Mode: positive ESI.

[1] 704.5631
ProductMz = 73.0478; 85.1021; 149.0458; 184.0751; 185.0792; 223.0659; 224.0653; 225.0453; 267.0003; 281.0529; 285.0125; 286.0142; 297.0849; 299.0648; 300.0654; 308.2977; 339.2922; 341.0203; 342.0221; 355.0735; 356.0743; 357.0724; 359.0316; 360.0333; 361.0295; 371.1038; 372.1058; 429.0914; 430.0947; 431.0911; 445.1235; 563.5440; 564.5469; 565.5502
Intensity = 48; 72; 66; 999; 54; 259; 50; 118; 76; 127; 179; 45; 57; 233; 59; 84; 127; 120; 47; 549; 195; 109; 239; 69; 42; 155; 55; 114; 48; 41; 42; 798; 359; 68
assignment = -; C6H13+; -; -; -; -; -; -; -; -; -; -; -; -; -; C20H38NO+; C21H39O3+; -; -; -; -; -; -; -; -; -; -; -; -; -; -; C37H71O3+; -; -
Annotation: The ion is best explained as C39H79NO7P+. RT = 9.4 min

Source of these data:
Sample origin: Homo sapiens
MS platform: maXis
Material: saliva
Time: time point 7
Extract: methanol
Title: SEED - Saliva Metabolomics
Keywords: SEED, Saliva
